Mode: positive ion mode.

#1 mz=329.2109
81.0703 25 C6H9+
91.0547 15 C7H7+
95.0858 15 C7H11+
105.0702 26 C8H9+
119.0857 31 C9H11+
131.0856 35 C10H11+
133.1010 32 C10H13+
135.0800 25 C9H11O+
143.0852 23 C11H11+
145.1012 14 C11H13+
155.0851 15 C12H11+
159.0800 26 C11H11O+
161.0960 14 C11H13O+
173.0958 19 C12H13O+
195.1170 15 C15H15+
219.1167 44
223.1480 14 C17H19+
275.1796 19 C21H23+ (loss of 3 H2O)
278.1656 31
293.1892 100 C21H25O+ (loss of 2 H2O)
311.1998 69 C21H27O2+ (loss of H2O)
329.2101 36 C21H29O3+ precursor
Assignment: Ion formula C21H29O3+; adduct and structure open. CE 27.5.

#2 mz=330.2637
55.0550 85 C4H7+
67.0549 34 C5H7+
69.0341 9 C4H5O+
69.0705 20 C5H9+
71.0861 19 C5H11+
79.0548 24 C6H7+
81.0704 34 C6H9+
83.0498 8 C5H7O+
83.0860 61 C6H11+
91.0546 10 C7H7+
93.0702 19 C7H9+
95.0859 18 C7H11+
97.1015 100 C7H13+
99.0807 13 C6H11O+
107.0859 28 C8H11+
109.1014 12 C8H13+
125.0960 77 C8H13O+
135.0804 7 C9H11O+
151.1116 7 C10H15O+
189.1119 75 C9H17O4+
277.2158 46 C18H29O2+ (loss of 2 H2O + NH3)
295.2264 16 C18H31O3+ (loss of H2O + NH3)
Assignment: Likely formula C18H32O4 ([M+NH4]+, ion C18H36NO4+). CE 27.5.

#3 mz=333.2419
67.0549 29 C5H7+
79.0547 34 C6H7+
81.0703 34 C6H9+
91.0546 45 C7H7+
93.0702 46 C7H9+
95.0858 29 C7H11+
105.0701 55 C8H9+
107.0856 49 C8H11+
119.0856 42 C9H11+
121.1014 30 C9H13+
131.0856 33 C10H11+
133.1010 100 C10H13+
135.1167 26 C10H15+
145.1010 89 C11H13+
147.1167 28 C11H15+
151.1116 41 C10H15O+
159.1163 43 C12H15+
161.1320 28 C12H17+
163.1113 54 C11H15O+
279.2096 53
297.2210 50 C21H29O+ (loss of 2 H2O)
315.2311 52 C21H31O2+ (loss of H2O)
Assignment: Ion formula C21H33O3+; adduct and structure open. CE 27.5.

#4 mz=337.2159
67.0549 10 C5H7+
79.0548 10 C6H7+
81.0704 16 C6H9+
91.0546 18 C7H7+
93.0703 14 C7H9+
95.0858 12 C7H11+
105.0701 31 C8H9+
107.0860 10 C8H11+
117.0701 9 C9H9+
119.0856 14 C9H11+
129.0697 11 C10H9+
131.0853 22 C10H11+
133.1012 9 C10H13+
143.0855 16 C11H11+
145.1010 17 C11H13+
157.1009 15 C12H13+
159.1167 20 C12H15+
183.1166 11 C14H15+
195.1168 11 C15H15+
291.2101 11 C22H27+ (loss of CH2O2)
319.2054 9 C23H27O+ (loss of H2O)
337.2154 100 C23H29O2+ precursor
Assignment: Ion formula C23H29O2+; adduct and structure open. CE 27.5.

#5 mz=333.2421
67.0548 17 C5H7+
81.0703 20 C6H9+
93.0703 21 C7H9+
95.0858 24 C7H11+
97.0650 18 C6H9O+
105.0701 30 C8H9+
107.0857 26 C8H11+
109.0650 23 C7H9O+
119.0855 18 C9H11+
121.1012 17 C9H13+
131.0854 22 C10H11+
133.1009 16 C10H13+
143.0855 22 C11H11+
145.1010 49 C11H13+
157.1009 23 C12H13+
159.1165 38 C12H15+
171.1169 20 C13H15+
213.1635 22 C16H21+
253.1932 17
279.2103 19 C21H27+ (loss of 3 H2O)
297.2208 100 C21H29O+ (loss of 2 H2O)
315.2314 45 C21H31O2+ (loss of H2O)
Assignment: Likely formula C21H32O3 ([M+H]+, ion C21H33O3+). CE 27.5.
Structure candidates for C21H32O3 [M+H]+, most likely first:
- 0.17 11alpha-Hydroxy-5beta-pregnane-3,20-dione, CC(=O)C1CCC2C3CCC4CC(=O)CCC4(C)C3C(O)CC12C
- 0.09 CC(=O)C1CCC2C3CCC4CC(=O)CC(O)C4(C)C3CCC12C
- 0.74 other

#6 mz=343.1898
79.0547 16 C6H7+
91.0546 22 C7H7+
93.0704 13 C7H9+
95.0858 14 C7H11+
97.0651 14 C6H9O+
105.0701 32 C8H9+
109.0650 13 C7H9O+
119.0855 24 C9H11+
131.0854 37 C10H11+
133.1011 39 C10H13+
143.0853 25 C11H11+
145.1010 14 C11H13+
147.0804 15 C10H11O+
155.0849 17 C12H11+
159.0802 24 C11H11O+
161.0959 40 C11H13O+
173.0957 33 C12H13O+
265.1578 24
283.1703 13 C19H23O2+ (loss of C2H4O2)
307.1686 28 C21H23O2+ (loss of 2 H2O)
325.1791 29 C21H25O3+ (loss of H2O)
343.1897 100 C21H27O4+ precursor
Assignment: Ion formula C21H27O4+; adduct and structure open. CE 27.5.

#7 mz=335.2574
79.0548 16 C6H7+
81.0704 35 C6H9+
93.0702 30 C7H9+
95.0858 32 C7H11+
105.0701 35 C8H9+
107.0857 47 C8H11+
109.1013 17 C8H13+
119.0855 79 C9H11+
121.1011 16 C9H13+
131.0853 27 C10H11+
133.1011 41 C10H13+
145.1011 32 C11H13+
147.1165 24 C11H15+
159.1167 24 C12H15+
171.1163 18 C13H15+
173.1322 62 C13H17+
187.1477 33 C14H19+
199.1478 19
281.2258 36 C21H29+ (loss of 3 H2O)
299.2363 77 C21H31O+ (loss of 2 H2O)
317.2468 100 C21H33O2+ (loss of H2O)
335.2570 21 C21H35O3+ precursor
Assignment: Likely formula C21H34O3 ([M+H]+, ion C21H35O3+). CE 27.5.

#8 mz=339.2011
55.0550 10 C4H7+
57.0706 4 C4H9+
59.0498 2
67.0549 36 C5H7+
69.0341 2
69.0705 4 C5H9+
71.0497 49 C4H7O+
79.0546 4 C6H7+
81.0704 100 C6H9+
83.0860 3
85.0287 5 C4H5O2+
85.0653 17 C5H9O+
95.0860 9 C7H11+
97.0288 1
97.1014 3
99.0806 6 C6H11O+
123.1167 19 C9H15+
141.1272 70 C9H17O+
145.0286 4
159.1376 29 C9H19O2+
177.0545 4 C10H9O3+
177.1483 17 C9H21O3+
Assignment: Likely formula C15H30O8 ([M+H]+, ion C15H31O8+). Likely class: Fatty Acyls. CE 27.5.

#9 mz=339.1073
65.0391 1
83.0497 1
91.0546 11 C7H7+
95.0857 1
119.0492 36 C8H7O+
141.0908 2
145.0282 1
147.0439 100 C9H7O2+
177.0540 1
Assignment: Ion formula C16H19O8+; adduct and structure open. CE 27.5.

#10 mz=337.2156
67.0549 13 C5H7+
79.0548 12 C6H7+
81.0703 16 C6H9+
91.0546 25 C7H7+
93.0702 22 C7H9+
95.0860 11 C7H11+
105.0702 31 C8H9+
107.0858 15 C8H11+
117.0700 13 C9H9+
119.0854 18 C9H11+
129.0699 12 C10H9+
131.0854 21 C10H11+
143.0854 16 C11H11+
145.1010 17 C11H13+
155.0852 12 C12H11+
157.1011 14 C12H13+
159.1168 13 C12H15+
169.1012 11 C13H13+
181.1011 11 C14H13+
183.1169 12 C14H15+
195.1160 10
337.2156 100 C23H29O2+ precursor
Assignment: Ion formula C23H29O2+; adduct and structure open. CE 27.5.

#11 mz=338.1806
55.0550 30 C4H7+
57.0343 6 C3H5O+
67.0550 4 C5H7+
69.0341 3
69.0705 24 C5H9+
71.0497 4 C4H7O+
81.0703 3
83.0497 17 C5H7O+
85.0289 7 C4H5O2+
91.0546 8 C7H7+
93.0701 3
95.0858 48 C7H11+
97.0285 3
97.1015 15 C7H13+
113.0962 21 C7H13O+
119.0492 23 C8H7O+
123.0803 8 C8H11O+
141.0908 100 C8H13O2+
142.0860 3
145.0282 3
147.0439 63 C9H7O2+
159.1014 38 C8H15O3+
Assignment: Likely formula C14H24O8 ([M+NH4]+, ion C14H28NO8+). CE 27.5.

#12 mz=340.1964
69.0706 8 C5H9+
71.0498 3
79.0547 1
81.0704 2
85.0290 2
86.0969 100
97.0651 4 C6H9O+
113.0599 5 C6H9O2+
125.0595 2
132.1019 32
136.0618 1
143.0701 15 C7H11O3+
151.0439 1
161.0807 9 C7H13O4+
Assignment: Level 4: C14H30NO8+. CE 27.5.

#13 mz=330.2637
55.0550 65 C4H7+
57.0342 15 C3H5O+
67.0549 100 C5H7+
69.0705 38 C5H9+
71.0861 17 C5H11+
79.0547 51 C6H7+
81.0704 97 C6H9+
83.0496 16 C5H7O+
83.0860 40 C6H11+
91.0546 23 C7H7+
93.0702 42 C7H9+
95.0858 42 C7H11+
97.1014 49 C7H13+
105.0702 21 C8H9+
107.0858 27 C8H11+
109.1014 41 C8H13+
119.0855 20 C9H11+
125.0961 33 C8H13O+
173.1176 18 C9H17O3+
189.1119 29 C9H17O4+
277.2155 46 C18H29O2+ (loss of 2 H2O + NH3)
295.2267 21 C18H31O3+ (loss of H2O + NH3)
Assignment: Likely formula C18H32O4 ([M+NH4]+, ion C18H36NO4+). CE 27.5.

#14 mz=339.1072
65.0393 1
67.0549 1
69.0705 2
81.0703 3
85.0290 1
85.0654 1
91.0546 15 C7H7+
95.0859 4 C7H11+
96.0891 1
97.0651 2
99.0808 1
115.0754 3
119.0491 42 C8H7O+
123.0801 2
136.0759 3
141.0909 4 C8H13O2+
145.0282 1
147.0438 100 C9H7O2+
159.1014 2
177.0546 1
Assignment: Ion formula C16H19O8+; adduct and structure open. CE 27.5.

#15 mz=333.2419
67.0549 32 C5H7+
79.0547 34 C6H7+
81.0704 69 C6H9+
91.0546 40 C7H7+
93.0702 65 C7H9+
95.0859 47 C7H11+
105.0701 80 C8H9+
107.0857 59 C8H11+
119.0856 55 C9H11+
121.1012 35 C9H13+
131.0854 60 C10H11+
133.1010 52 C10H13+
135.1167 41 C10H15+
143.0853 35 C11H11+
145.1010 55 C11H13+
147.1167 41 C11H15+
157.1010 33 C12H13+
159.1167 58 C12H15+
161.1321 36 C12H17+
279.2100 87 C21H27+ (loss of 3 H2O)
297.2208 100 C21H29O+ (loss of 2 H2O)
315.2310 81 C21H31O2+ (loss of H2O)
Assignment: Likely formula C21H32O3 ([M+H]+, ion C21H33O3+). CE 27.5.
Structure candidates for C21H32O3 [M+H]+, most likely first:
- 0.17 Alfaxalone, CC(=O)C1CCC2C3CCC4CC(O)CCC4(C)C3C(=O)CC12C
- 0.07 CC(=O)C1CCC2C3CCC4CC(O)CCC4(C)C3C3OC3C12C
- 0.03 5beta-dihydrodeoxycorticosterone, CC12CCC(=O)CC1CCC1C2CCC2(C)C(C(=O)CO)CCC12
- 0.73 other

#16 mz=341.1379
81.0705 7 C6H9+
91.0545 8 C7H7+
98.9757 8
105.0700 14 C8H9+
122.0362 15 C7H6O2+•
133.1007 11 C10H13+
137.0595 100 C8H9O2+
161.0596 8 C10H9O2+
175.0751 15 C11H11O2+
187.0750 11 C12H11O2+
190.0776 8
191.0854 21 C15H11+
199.0751 7 C13H11O2+
203.0850 9 C16H11+
219.0800 21 C16H11O+
231.0794 9
247.0746 7 C17H11O2+ (loss of C3H10O3)
248.0827 7
251.1060 21 C17H15O2+ (loss of C3H6O3)
279.1006 9
291.1013 8 C19H15O3+ (loss of CH6O2)
311.1274 15 C19H19O4+ (loss of CH2O)
Assignment: Ion formula C20H21O5+; adduct and structure open. CE 27.5.

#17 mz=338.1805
55.0187 4
57.0343 6 C3H5O+
61.0291 11 C2H5O2+
67.0548 4 C5H7+
69.0341 22 C4H5O+
69.0705 5 C5H9+
73.0290 6 C3H5O2+
81.0340 13 C5H5O+
84.0813 7
85.0289 100 C4H5O2+
91.0393 5 C3H7O3+
95.0858 55 C7H11+
97.0287 25 C5H5O2+
99.0444 5 C5H7O2+
109.0286 7 C6H5O2+
113.0962 40 C7H13O+
127.0388 15 C6H7O3+
145.0287 5 C9H5O2+
145.0493 19 C6H9O4+
159.1013 5 C8H15O3+
163.0595 3
177.0539 5 C10H9O3+
Assignment: Likely formula C14H24O8 ([M+NH4]+, ion C14H28NO8+). CE 27.5.

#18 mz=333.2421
79.0547 30 C6H7+
81.0703 61 C6H9+
91.0546 32 C7H7+
93.0702 46 C7H9+
95.0858 44 C7H11+
105.0701 54 C8H9+
107.0857 49 C8H11+
109.1012 27 C8H13+
119.0855 42 C9H11+
131.0854 40 C10H11+
133.1011 51 C10H13+
137.0594 35 C8H9O2+
145.1010 75 C11H13+
147.1165 27 C11H15+
157.1009 34 C12H13+
159.1167 46 C12H15+
167.0703 35 C9H11O3+
171.1164 33 C13H15+
173.1325 28 C13H17+
279.2099 55
297.2206 100 C21H29O+ (loss of 2 H2O)
315.2314 62 C21H31O2+ (loss of H2O)
Assignment: Likely formula C21H32O3 ([M+H]+, ion C21H33O3+). CE 27.5.
Structure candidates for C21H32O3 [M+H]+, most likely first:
- 0.30 Alfaxalone, CC(=O)C1CCC2C3CCC4CC(O)CCC4(C)C3C(=O)CC12C
- 0.13 CC(=O)C1=CCC2C3CCC4CC(O)C(O)CC4(C)C3CCC12C
- 0.12 21-Hydroxypregnenolone, CC12CCC(O)CC1=CCC1C2CCC2(C)C(C(=O)CO)CCC12
- 0.08 CC(=O)C1CCC2C3CC(O)=C4CC(O)CCC4(C)C3CCC12C
- 0.37 other

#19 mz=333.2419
67.0549 35 C5H7+
79.0548 40 C6H7+
81.0704 61 C6H9+
91.0546 45 C7H7+
93.0703 70 C7H9+
95.0858 65 C7H11+
105.0701 70 C8H9+
107.0858 73 C8H11+
119.0857 60 C9H11+
121.1012 37 C9H13+
131.0854 62 C10H11+
133.1011 69 C10H13+
135.1168 37 C10H15+
143.0854 33 C11H11+
145.1010 73 C11H13+
147.1167 40 C11H15+
157.1012 35 C12H13+
159.1168 62 C12H15+
161.1322 35 C12H17+
279.2103 82 C21H27+ (loss of 3 H2O)
297.2206 100 C21H29O+ (loss of 2 H2O)
315.2314 87 C21H31O2+ (loss of H2O)
Assignment: Likely formula C21H32O3 ([M+H]+, ion C21H33O3+). CE 27.5.
Structure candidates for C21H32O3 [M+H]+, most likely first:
- 0.33 21-Hydroxypregnenolone, CC12CCC(O)CC1=CCC1C2CCC2(C)C(C(=O)CO)CCC12
- 0.13 CC(=O)C1CCC2C3CCC4CC(O)CCC4(C)C3C3OC3C12C
- 0.07 CC12CCC3C4CCC5(O)CC5C4CCC3C1CCC2C(=O)CO
- 0.05 CC(=O)C12OC1CC1C3CCC4CC(O)CCC4(C)C3CCC12C
- 0.05 Alfaxalone, CC(=O)C1CCC2C3CCC4CC(O)CCC4(C)C3C(=O)CC12C
- 0.37 other

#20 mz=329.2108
81.0704 20 C6H9+
91.0546 11 C7H7+
95.0859 13 C7H11+
97.0650 13 C6H9O+
105.0701 22 C8H9+
119.0856 24 C9H11+
131.0854 29 C10H11+
133.1010 25 C10H13+
135.0803 17 C9H11O+
143.0855 18 C11H11+
145.1010 13 C11H13+
157.1009 10 C12H13+
159.0804 17 C11H11O+
161.0956 14 C11H13O+
173.0958 18 C12H13O+
219.1165 41
249.1267 11 C18H17O+ (loss of C3H12O2)
275.1786 17
278.1660 22 C20H22O+•
293.1893 100 C21H25O+ (loss of 2 H2O)
311.2001 64 C21H27O2+ (loss of H2O)
329.2106 38 C21H29O3+ precursor
Assignment: Ion formula C21H29O3+; adduct and structure open. CE 27.5.

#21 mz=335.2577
81.0704 38 C6H9+
91.0547 21 C7H7+
93.0701 28 C7H9+
95.0857 32 C7H11+
105.0701 43 C8H9+
107.0858 48 C8H11+
119.0855 83 C9H11+
131.0853 25 C10H11+
133.1010 51 C10H13+
135.1166 18 C10H15+
145.1010 38 C11H13+
147.1167 35 C11H15+
159.1166 27 C12H15+
171.1165 19 C13H15+
173.1322 72 C13H17+
185.1319 19
187.1477 36 C14H19+
199.1481 24
281.2257 41 C21H29+ (loss of 3 H2O)
299.2363 89 C21H31O+ (loss of 2 H2O)
317.2469 100 C21H33O2+ (loss of H2O)
335.2555 22 C21H35O3+ precursor
Assignment: Likely formula C21H34O3 ([M+H]+, ion C21H35O3+). Likely class: Steroids and steroid derivatives. CE 27.5.

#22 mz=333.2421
79.0547 30 C6H7+
81.0703 61 C6H9+
91.0546 32 C7H7+
93.0702 46 C7H9+
95.0858 44 C7H11+
105.0701 54 C8H9+
107.0857 49 C8H11+
109.1012 27 C8H13+
119.0855 42 C9H11+
131.0854 40 C10H11+
133.1011 51 C10H13+
137.0594 35 C8H9O2+
145.1010 75 C11H13+
147.1165 27 C11H15+
157.1009 34 C12H13+
159.1167 46 C12H15+
167.0703 35 C9H11O3+
171.1164 33 C13H15+
173.1325 28 C13H17+
279.2099 55
297.2206 100 C21H29O+ (loss of 2 H2O)
315.2314 62 C21H31O2+ (loss of H2O)
Assignment: Likely formula C21H32O3 ([M+H]+, ion C21H33O3+). CE 27.5.
Structure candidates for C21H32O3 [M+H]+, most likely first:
- 0.30 Alfaxalone, CC(=O)C1CCC2C3CCC4CC(O)CCC4(C)C3C(=O)CC12C
- 0.13 CC(=O)C1=CCC2C3CCC4CC(O)C(O)CC4(C)C3CCC12C
- 0.12 21-Hydroxypregnenolone, CC12CCC(O)CC1=CCC1C2CCC2(C)C(C(=O)CO)CCC12
- 0.08 CC(=O)C1CCC2C3CC(O)=C4CC(O)CCC4(C)C3CCC12C
- 0.37 other

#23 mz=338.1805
56.0502 2
69.0342 1
84.0813 88
85.0289 3
97.0288 1
112.1122 4
130.0862 100
130.1225 8
176.1279 6 C8H18NO3+
Assignment: Precursor ion composition C14H28NO8+; no structure assigned. CE 27.5.

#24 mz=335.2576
79.0547 21 C6H7+
81.0704 36 C6H9+
91.0545 20 C7H7+
93.0701 26 C7H9+
95.0858 33 C7H11+
105.0701 37 C8H9+
107.0857 50 C8H11+
119.0856 92 C9H11+
131.0854 31 C10H11+
133.1010 54 C10H13+
145.1010 34 C11H13+
147.1166 28 C11H15+
159.1166 26 C12H15+
171.1166 19 C13H15+
173.1322 77 C13H17+
185.1320 21
187.1478 42 C14H19+
199.1480 22
281.2258 43 C21H29+ (loss of 3 H2O)
299.2363 90 C21H31O+ (loss of 2 H2O)
317.2469 100 C21H33O2+ (loss of H2O)
335.2577 22 C21H35O3+ precursor
Assignment: Likely formula C21H34O3 ([M+H]+, ion C21H35O3+). Likely class: Steroids and steroid derivatives. CE 27.5.

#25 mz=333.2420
67.0549 32 C5H7+
79.0547 35 C6H7+
81.0703 57 C6H9+
91.0545 45 C7H7+
93.0702 60 C7H9+
95.0858 43 C7H11+
105.0701 80 C8H9+
107.0857 67 C8H11+
109.1013 35 C8H13+
119.0855 53 C9H11+
121.1011 37 C9H13+
131.0854 54 C10H11+
133.1009 100 C10H13+
135.1167 35 C10H15+
145.1009 87 C11H13+
147.1166 41 C11H15+
151.1115 38 C10H15O+
159.1165 52 C12H15+
163.1114 36 C11H15O+
279.2101 80 C21H27+ (loss of 3 H2O)
297.2204 84
315.2312 64 C21H31O2+ (loss of H2O)
Assignment: Ion formula C21H33O3+; adduct and structure open. CE 27.5.

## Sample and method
Organism listed for the study: Crataegus pinnatifida
Instrument: Q Exactive
Project: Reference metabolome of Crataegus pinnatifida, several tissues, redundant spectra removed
